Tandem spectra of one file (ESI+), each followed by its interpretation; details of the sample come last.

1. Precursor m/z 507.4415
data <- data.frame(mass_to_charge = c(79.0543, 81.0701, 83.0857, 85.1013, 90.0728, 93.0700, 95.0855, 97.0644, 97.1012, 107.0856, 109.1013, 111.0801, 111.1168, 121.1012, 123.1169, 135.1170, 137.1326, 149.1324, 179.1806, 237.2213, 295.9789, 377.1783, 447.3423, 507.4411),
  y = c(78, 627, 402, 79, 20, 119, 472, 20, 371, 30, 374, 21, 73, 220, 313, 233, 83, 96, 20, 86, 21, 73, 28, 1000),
  ann = c("C6H7+", "C6H9+", "C6H11+", "C6H13+", NA, "C7H9+", "C7H11+", NA, "C7H13+", "C8H11+", "C8H13+", NA, "C8H15+", "C9H13+", "C9H15+", "C10H15+", "C10H17+", "C11H17+", NA, "C16H29O+", NA, NA, NA, "precursor"))
The ion is C32H59O4+. Likely class: Glycerolipids. Confidence 0.93. Elutes at 5.6 min.

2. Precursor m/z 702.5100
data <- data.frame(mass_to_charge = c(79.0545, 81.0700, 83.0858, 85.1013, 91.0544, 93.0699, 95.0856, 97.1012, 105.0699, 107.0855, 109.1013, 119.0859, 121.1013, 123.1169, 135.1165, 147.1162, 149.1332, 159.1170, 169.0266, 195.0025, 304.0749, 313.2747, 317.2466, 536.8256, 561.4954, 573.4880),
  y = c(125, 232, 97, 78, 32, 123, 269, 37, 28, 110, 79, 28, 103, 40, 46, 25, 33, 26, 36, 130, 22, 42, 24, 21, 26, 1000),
  ann = c("C6H7+", "C6H9+", "C6H11+", "C6H13+", NA, "C7H9+", "C7H11+", NA, NA, "C8H11+", "C8H13+", NA, "C9H13+", "C9H15+", "C10H15+", NA, NA, NA, NA, NA, NA, "C19H37O3+", NA, NA, NA, "C37H65O4+"))
The ion is C38H73NO8P+. Likely class: Glycerophospholipids. Confidence 0.99. Elutes at 5.7 min.

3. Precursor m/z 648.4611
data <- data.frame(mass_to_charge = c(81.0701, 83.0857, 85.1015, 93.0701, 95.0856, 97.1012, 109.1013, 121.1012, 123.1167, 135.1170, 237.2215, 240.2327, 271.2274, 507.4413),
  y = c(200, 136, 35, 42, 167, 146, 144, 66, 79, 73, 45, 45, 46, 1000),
  ann = c("C6H9+", "C6H11+", NA, "C7H9+", "C7H11+", "C7H13+", "C8H13+", "C9H13+", "C9H15+", "C10H15+", "C16H29O+", "C15H30NO+", "C16H31O3+", "C32H59O4+"))
phosphatidylethanolamine; PE 29:1; C34H66NO8P; [M+H]+. Elutes at 5.6 min.

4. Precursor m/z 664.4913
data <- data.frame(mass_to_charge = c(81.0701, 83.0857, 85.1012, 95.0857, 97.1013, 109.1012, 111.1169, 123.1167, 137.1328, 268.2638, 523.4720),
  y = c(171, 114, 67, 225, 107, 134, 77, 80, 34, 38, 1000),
  ann = c("C6H9+", "C6H11+", "C6H13+", "C7H11+", "C7H13+", "C8H13+", "C8H15+", "C9H15+", NA, NA, "C33H63O4+"))
Level 3: PE 30:0 | C35H70NO8P | [M+H]+. Elutes at 5.7 min.

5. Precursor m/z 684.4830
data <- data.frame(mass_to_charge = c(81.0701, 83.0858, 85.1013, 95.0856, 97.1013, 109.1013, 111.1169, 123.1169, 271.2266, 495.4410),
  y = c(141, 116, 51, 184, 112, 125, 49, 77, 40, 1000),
  ann = c("C6H9+", "C6H11+", "C6H13+", "C7H11+", "C7H13+", "C8H13+", "C8H15+", "C9H15+", NA, "C31H59O4+"))
Lipid: PG 28:0 (C34H67O10P, [M+NH4]+). Elutes at 5.5 min.

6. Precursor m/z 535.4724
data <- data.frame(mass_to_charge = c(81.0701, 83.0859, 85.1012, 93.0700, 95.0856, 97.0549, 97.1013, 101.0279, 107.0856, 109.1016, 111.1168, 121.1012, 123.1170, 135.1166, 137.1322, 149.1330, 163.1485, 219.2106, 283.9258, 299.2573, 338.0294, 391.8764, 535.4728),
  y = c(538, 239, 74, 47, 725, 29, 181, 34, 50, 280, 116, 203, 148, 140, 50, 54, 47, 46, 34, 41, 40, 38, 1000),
  ann = c("C6H9+", "C6H11+", "C6H13+", "C7H9+", "C7H11+", NA, "C7H13+", NA, "C8H11+", "C8H13+", "C8H15+", "C9H13+", "C9H15+", "C10H15+", "C10H17+", "C11H17+", "C12H19+", "C16H27+", NA, "C18H35O3+", NA, NA, "precursor"))
The ion is C34H63O4+. Likely class: Glycerolipids. Confidence 0.99. Elutes at 5.7 min.

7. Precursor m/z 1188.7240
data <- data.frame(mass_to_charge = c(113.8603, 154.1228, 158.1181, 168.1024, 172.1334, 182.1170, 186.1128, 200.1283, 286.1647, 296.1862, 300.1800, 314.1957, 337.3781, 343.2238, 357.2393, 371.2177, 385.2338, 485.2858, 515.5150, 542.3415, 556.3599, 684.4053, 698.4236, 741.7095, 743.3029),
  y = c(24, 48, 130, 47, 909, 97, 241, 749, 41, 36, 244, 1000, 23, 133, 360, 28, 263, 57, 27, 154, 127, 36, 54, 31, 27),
  ann = c(NA, "C9H16NO+", "C8H16NO2+", "C9H14NO2+", "C9H18NO2+", "C10H16NO2+", "C9H16NO3+", "C10H18NO3+", "C14H24NO5+", NA, "C15H26NO5+", "C16H28NO5+", NA, NA, NA, NA, NA, NA, NA, NA, NA, NA, "C35H60N3O11+", NA, NA))
The ion is C57H102N7O19+. Likely class: Peptidomimetics. Confidence 0.97. Elutes at 5.7 min.
Possible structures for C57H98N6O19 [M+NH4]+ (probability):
- CC(C)CC(OC(=O)C(NC(=O)C(O)C(C)C)C(C)C)C(=O)NC(C)C(=O)OC(C(=O)NC(C(=O)OC(CC(C)C)C(=O)NC(C)C(=O)OC(C(=O)NC(C(=O)OC(CC(C)C)C(=O)NC(C)C(=O)O)C(C)C)C(C)C)C(C)C)C(C)C, p=24%
- CC(C)CC(O)C(=O)NC(C)C(=O)OC(C(=O)NC(C(=O)OC(CC(C)C)C(=O)NC(C)C(=O)OC(C(=O)NC(C(=O)OC(CC(C)C)C(=O)NC(C)C(=O)OC(C(=O)NC(C(=O)O)C(C)C)C(C)C)C(C)C)C(C)C)C(C)C)C(C)C, p=14%
- something else, p=62%

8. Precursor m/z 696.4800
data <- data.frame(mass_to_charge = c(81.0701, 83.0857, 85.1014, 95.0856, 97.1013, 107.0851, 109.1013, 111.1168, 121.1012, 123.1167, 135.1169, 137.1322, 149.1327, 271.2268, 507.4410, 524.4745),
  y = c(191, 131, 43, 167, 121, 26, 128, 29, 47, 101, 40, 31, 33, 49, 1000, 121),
  ann = c("C6H9+", "C6H11+", "C6H13+", "C7H11+", "C7H13+", NA, "C8H13+", NA, "C9H13+", "C9H15+", "C10H15+", NA, NA, "C16H31O3+", "C32H59O4+", NA))
C35H71NO10P+; most likely C35H67O10P as [M+NH4]+. No structure assigned. Likely class: Glycerophospholipids. Confidence 0.99. Elutes at 5.5 min.

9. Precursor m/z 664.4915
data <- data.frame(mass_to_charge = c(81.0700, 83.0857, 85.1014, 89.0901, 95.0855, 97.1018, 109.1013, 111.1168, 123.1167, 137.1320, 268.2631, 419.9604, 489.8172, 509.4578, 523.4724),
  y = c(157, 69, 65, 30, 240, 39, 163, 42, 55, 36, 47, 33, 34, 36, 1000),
  ann = c("C6H9+", "C6H11+", "C6H13+", NA, "C7H11+", NA, "C8H13+", "C8H15+", "C9H15+", NA, "C17H34NO+", NA, NA, NA, "C33H63O4+"))
phosphatidylethanolamine; PE 30:0; C35H70NO8P; [M+H]+. Elutes at 5.8 min.

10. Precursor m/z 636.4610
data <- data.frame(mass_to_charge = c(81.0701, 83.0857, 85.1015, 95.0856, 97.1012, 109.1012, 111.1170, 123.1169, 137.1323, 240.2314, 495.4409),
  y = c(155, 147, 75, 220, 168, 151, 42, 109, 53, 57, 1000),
  ann = c("C6H9+", "C6H11+", "C6H13+", "C7H11+", "C7H13+", "C8H13+", "C8H15+", "C9H15+", "C10H17+", NA, "C31H59O4+"))
PE 28:0, C33H66NO8P, [M+H]+; phosphatidylethanolamine by its class-specific fragments. Elutes at 5.7 min.

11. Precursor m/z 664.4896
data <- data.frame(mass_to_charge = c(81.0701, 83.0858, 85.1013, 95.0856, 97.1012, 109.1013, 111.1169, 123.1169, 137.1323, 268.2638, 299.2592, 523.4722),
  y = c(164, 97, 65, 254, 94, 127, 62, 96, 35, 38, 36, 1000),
  ann = c("C6H9+", "C6H11+", "C6H13+", "C7H11+", "C7H13+", "C8H13+", "C8H15+", "C9H15+", NA, NA, NA, "C33H63O4+"))
[M+H]+ of PE 30:0, C35H70NO8P (rule-based lipid annotation). Elutes at 5.6 min.

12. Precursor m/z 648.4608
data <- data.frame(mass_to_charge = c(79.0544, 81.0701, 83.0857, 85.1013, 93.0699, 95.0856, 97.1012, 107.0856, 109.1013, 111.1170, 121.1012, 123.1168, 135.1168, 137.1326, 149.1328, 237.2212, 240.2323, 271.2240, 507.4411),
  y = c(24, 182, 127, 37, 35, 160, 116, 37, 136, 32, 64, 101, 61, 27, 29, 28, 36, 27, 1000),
  ann = c(NA, "C6H9+", "C6H11+", NA, NA, "C7H11+", "C7H13+", NA, "C8H13+", NA, "C9H13+", "C9H15+", "C10H15+", NA, NA, NA, NA, NA, "C32H59O4+"))
phosphatidylethanolamine; PE 29:1; C34H66NO8P; [M+H]+. Elutes at 5.5 min.

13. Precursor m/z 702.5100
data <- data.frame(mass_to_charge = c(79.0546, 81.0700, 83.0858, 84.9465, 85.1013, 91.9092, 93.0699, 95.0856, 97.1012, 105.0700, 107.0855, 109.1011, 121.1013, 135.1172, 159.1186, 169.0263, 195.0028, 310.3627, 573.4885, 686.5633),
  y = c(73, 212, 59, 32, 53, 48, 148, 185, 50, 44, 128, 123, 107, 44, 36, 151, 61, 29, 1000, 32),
  ann = c("C6H7+", "C6H9+", "C6H11+", NA, "C6H13+", NA, "C7H9+", "C7H11+", "C7H13+", "C8H9+", "C8H11+", "C8H13+", "C9H13+", "C10H15+", NA, "C4H10O5P+", NA, NA, "C37H65O4+", NA))
The ion is C38H73NO8P+. Likely class: Glycerophospholipids. Confidence 0.99. Elutes at 5.8 min.

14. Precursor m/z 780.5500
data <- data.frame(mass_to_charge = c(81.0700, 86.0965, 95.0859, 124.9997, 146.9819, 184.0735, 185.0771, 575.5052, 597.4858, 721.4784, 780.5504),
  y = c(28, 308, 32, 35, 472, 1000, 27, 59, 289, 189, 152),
  ann = c(NA, "C5H12N+", NA, NA, "C2H5NaO4P+", NA, NA, "C37H67O4+", NA, "C39H71NaO8P+", "precursor"))
The ion is C42H80NNaO8P+. Likely class: Glycerophospholipids. Confidence 0.99. Elutes at 5.5 min.

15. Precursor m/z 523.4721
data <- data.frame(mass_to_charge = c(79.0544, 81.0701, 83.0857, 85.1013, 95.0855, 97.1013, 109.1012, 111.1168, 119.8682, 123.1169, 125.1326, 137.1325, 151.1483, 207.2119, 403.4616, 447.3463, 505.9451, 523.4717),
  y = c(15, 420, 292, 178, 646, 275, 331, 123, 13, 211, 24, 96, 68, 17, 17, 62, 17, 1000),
  ann = c(NA, "C6H9+", "C6H11+", "C6H13+", "C7H11+", "C7H13+", "C8H13+", "C8H15+", NA, "C9H15+", NA, "C10H17+", "C11H19+", NA, NA, NA, NA, "precursor"))
Ion formula probably C33H63O4+. Confidence 0.66. Elutes at 5.5 min.

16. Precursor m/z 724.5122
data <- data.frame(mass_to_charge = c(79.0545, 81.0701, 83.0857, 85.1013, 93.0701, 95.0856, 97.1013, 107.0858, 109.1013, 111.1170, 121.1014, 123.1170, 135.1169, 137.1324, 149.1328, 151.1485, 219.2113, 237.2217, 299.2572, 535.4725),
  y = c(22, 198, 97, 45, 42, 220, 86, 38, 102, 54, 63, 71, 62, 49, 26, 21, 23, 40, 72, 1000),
  ann = c(NA, "C6H9+", "C6H11+", "C6H13+", "C7H9+", "C7H11+", "C7H13+", NA, "C8H13+", "C8H15+", "C9H13+", "C9H15+", "C10H15+", "C10H17+", NA, NA, NA, "C16H29O+", "C18H35O3+", "C34H63O4+"))
Fragments are those of a phosphatidylglycerol (or its isomer BMP). Mass fits PG 31:1, C37H71O10P, as [M+NH4]+. Elutes at 5.5 min.

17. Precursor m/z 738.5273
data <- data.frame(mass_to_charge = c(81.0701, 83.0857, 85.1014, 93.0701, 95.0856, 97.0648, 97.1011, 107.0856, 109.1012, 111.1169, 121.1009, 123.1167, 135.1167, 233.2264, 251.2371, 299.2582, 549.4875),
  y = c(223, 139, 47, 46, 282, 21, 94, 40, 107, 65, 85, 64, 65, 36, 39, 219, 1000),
  ann = c("C6H9+", "C6H11+", "C6H13+", "C7H9+", "C7H11+", NA, "C7H13+", "C8H11+", "C8H13+", "C8H15+", "C9H13+", "C9H15+", "C10H15+", NA, NA, "C18H35O3+", "C35H65O4+"))
[M+NH4]+ of PG 32:1, C38H73O10P (rule-based lipid annotation). Elutes at 5.6 min.

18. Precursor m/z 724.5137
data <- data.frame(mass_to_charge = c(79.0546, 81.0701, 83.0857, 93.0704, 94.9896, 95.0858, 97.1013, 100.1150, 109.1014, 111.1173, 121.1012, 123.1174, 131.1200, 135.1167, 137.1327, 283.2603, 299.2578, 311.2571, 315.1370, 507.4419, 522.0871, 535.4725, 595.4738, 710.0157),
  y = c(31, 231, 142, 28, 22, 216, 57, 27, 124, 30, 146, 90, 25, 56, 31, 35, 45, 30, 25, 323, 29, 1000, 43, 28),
  ann = c(NA, "C6H9+", "C6H11+", NA, NA, "C7H11+", "C7H13+", NA, "C8H13+", NA, "C9H13+", "C9H15+", NA, "C10H15+", NA, NA, "C18H35O3+", NA, NA, "C32H59O4+", NA, "C34H63O4+", NA, NA))
PG 31:1, C37H71O10P, [M+NH4]+; phosphatidylglycerol (or its isomer BMP) by its class-specific fragments. Elutes at 5.7 min.

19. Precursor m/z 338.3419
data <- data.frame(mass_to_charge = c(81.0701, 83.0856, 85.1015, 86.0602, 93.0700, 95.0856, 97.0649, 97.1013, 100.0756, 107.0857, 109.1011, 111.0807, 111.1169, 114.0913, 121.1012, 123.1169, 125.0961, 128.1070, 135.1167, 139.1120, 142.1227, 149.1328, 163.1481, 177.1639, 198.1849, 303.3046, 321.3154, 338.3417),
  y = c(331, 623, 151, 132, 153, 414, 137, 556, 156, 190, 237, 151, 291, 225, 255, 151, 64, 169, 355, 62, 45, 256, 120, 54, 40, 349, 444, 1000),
  ann = c("C6H9+", "C6H11+", "C6H13+", "C4H8NO+", "C7H9+", "C7H11+", "C6H9O+", "C7H13+", "C5H10NO+", "C8H11+", "C8H13+", "C7H11O+", "C8H15+", "C6H12NO+", "C9H13+", "C9H15+", "C8H13O+", "C7H14NO+", "C10H15+", "C9H15O+", "C8H16NO+", "C11H17+", "C12H19+", "C13H21+", "C12H24NO+", "C22H39+", "C22H41O+", "precursor"))
The ion is C22H44NO+. Likely class: Fatty Acyls. Confidence 1.00. Elutes at 5.8 min.

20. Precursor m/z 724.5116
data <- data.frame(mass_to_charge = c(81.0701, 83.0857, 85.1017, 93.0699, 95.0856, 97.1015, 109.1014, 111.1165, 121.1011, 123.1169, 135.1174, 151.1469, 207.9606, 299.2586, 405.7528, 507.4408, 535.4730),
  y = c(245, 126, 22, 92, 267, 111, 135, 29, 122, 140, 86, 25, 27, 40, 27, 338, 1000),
  ann = c("C6H9+", "C6H11+", NA, "C7H9+", "C7H11+", "C7H13+", "C8H13+", NA, "C9H13+", "C9H15+", "C10H15+", NA, NA, NA, NA, "C32H59O4+", "C34H63O4+"))
Lipid: PG 31:1 (C37H71O10P, [M+NH4]+). Elutes at 5.7 min.

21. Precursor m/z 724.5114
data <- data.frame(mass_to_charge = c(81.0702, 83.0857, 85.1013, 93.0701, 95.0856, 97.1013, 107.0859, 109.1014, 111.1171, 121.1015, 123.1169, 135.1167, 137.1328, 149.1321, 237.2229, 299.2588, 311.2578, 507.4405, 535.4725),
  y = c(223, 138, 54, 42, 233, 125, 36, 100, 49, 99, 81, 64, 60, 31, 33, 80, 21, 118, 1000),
  ann = c("C6H9+", "C6H11+", "C6H13+", "C7H9+", "C7H11+", "C7H13+", NA, "C8H13+", "C8H15+", "C9H13+", "C9H15+", "C10H15+", "C10H17+", NA, NA, "C18H35O3+", NA, "C32H59O4+", "C34H63O4+"))
Fragments are those of a phosphatidylglycerol (or its isomer BMP). Mass fits PG 31:1, C37H71O10P, as [M+NH4]+. Elutes at 5.6 min.

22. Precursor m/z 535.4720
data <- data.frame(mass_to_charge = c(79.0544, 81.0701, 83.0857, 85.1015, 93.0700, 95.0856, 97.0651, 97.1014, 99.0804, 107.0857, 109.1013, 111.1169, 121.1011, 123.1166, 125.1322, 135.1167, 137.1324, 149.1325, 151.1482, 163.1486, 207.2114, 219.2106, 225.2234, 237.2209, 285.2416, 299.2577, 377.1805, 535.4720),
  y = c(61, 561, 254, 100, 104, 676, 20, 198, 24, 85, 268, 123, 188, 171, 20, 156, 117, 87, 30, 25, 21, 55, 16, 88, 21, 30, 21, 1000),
  ann = c("C6H7+", "C6H9+", "C6H11+", "C6H13+", "C7H9+", "C7H11+", NA, "C7H13+", NA, "C8H11+", "C8H13+", "C8H15+", "C9H13+", "C9H15+", NA, "C10H15+", "C10H17+", "C11H17+", "C11H19+", NA, NA, "C16H27+", NA, "C16H29O+", NA, "C18H35O3+", NA, "precursor"))
The ion is C34H63O4+. Confidence 0.99. Elutes at 5.6 min.

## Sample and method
Organism: Bacillus cereus
Acquired on: Q Exactive
Preparation in this study: Solid LB culture, 48 h; LC-MS/MS on a Q Exactive.
Medium: LB agar
Genotype: tasA mutant
Time: 48 h
Strain: AH187
Dataset: Baccereus
